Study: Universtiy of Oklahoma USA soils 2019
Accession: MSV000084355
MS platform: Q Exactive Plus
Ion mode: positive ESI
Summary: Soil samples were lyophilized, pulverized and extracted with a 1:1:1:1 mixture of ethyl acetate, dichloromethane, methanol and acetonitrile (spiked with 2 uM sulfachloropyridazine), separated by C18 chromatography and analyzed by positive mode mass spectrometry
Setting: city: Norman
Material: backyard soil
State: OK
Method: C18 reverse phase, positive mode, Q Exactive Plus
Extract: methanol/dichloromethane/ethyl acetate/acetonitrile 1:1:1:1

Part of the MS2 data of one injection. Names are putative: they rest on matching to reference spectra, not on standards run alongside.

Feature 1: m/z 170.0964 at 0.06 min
major [>30%]: 170.096 [C12H12N+ (precursor)]
moderate [5-30%]: 92.050 [C6H6N+ from *Nc1ccccc1] 93.058 [C6H7N+•]
minor [<5%]: 65.039 [C5H5+ (loss of C7H7N)] 83.961 143.085 153.070 [C12H9+ (loss of NH3)] 160.114
-> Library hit: Diphenylamine; C12H11N; [M+H]+; c1ccc(Nc2ccccc2)cc1.

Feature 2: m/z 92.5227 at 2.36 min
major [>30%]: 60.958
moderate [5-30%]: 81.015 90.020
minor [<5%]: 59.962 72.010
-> Unassigned.

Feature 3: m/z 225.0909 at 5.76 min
major [>30%]: 105.034 [C7H5O+ (loss of C8H8O)] 165.070 [C13H9+ (loss of C2H4O2)] 197.096 [C14H13O+ (loss of CO)] 225.091 [C15H13O2+ (precursor)]
moderate [5-30%]: 95.049 [C6H7O+ (loss of C9H6O)] 101.950 178.977 201.993
minor [<5%]: 53.039 [C4H5+ (loss of C11H8O2)] 56.966 57.070 81.070 91.054 119.049 119.960 133.029 137.971 160.987 176.981 194.072 196.987 210.066
-> Composition C15H13O2+; not identified further.

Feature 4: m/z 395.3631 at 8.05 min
major [>30%]: 395.363 [C24H47N2O2+ (precursor)]
moderate [5-30%]: 55.055 [C4H7+] 67.055 [C5H7+] 69.070 [C5H9+] 81.070 [C6H9+] 83.086 [C6H11+] 95.086 [C7H11+] 336.325 [C22H42NO+ (loss of C2H5NO)] 353.352 [C22H45N2O+ (loss of C2H2O)]
minor [<5%]: 57.071 [C4H9+] 71.086 [C5H11+] 93.070 [C7H9+] 97.102 [C7H13+] 105.070 [C8H9+] 109.101 [C8H13+] 123.117 [C9H15+] 137.133 [C10H17+] 142.159 [C9H20N+] 210.185 [C13H24NO+ (loss of C11H23NO)] 242.825
-> Composition C24H47N2O2+; not identified further.

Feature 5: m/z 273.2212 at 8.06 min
major [>30%]: 273.220 [C19H29O+ (precursor)]
moderate [5-30%]: 95.086 [C7H11+ (loss of C12H18O)] 97.065 [C6H9O+ (loss of C13H20)] 111.081 [C7H11O+ (loss of C12H18)] 135.080 [C9H11O+ (loss of C10H18)] 145.101 [C11H13+ (loss of C8H16O)] 201.164 [C15H21+ (loss of C4H8O)] 258.198 [C18H26O+•]
minor [<5%]: 67.055 [C5H7+] 69.070 [C5H9+] 81.070 [C6H9+ (loss of C13H20O)] 91.055 [C7H7+ (loss of C12H22O)] 93.070 [C7H9+ (loss of C12H20O)] 105.070 [C8H9+ (loss of C11H20O)] 107.086 [C8H11+ (loss of C11H18O)] 119.085 [C9H11+ (loss of C10H18O)] 121.101 [C9H13+ (loss of C10H16O)] 123.080 [C8H11O+ (loss of C11H18)] 149.096 [C10H13O+ (loss of C9H16)] 188.119 [C13H16O+•] 215.177 255.211 [C19H27+ (loss of H2O)]
-> Composition C19H29O+; not identified further.
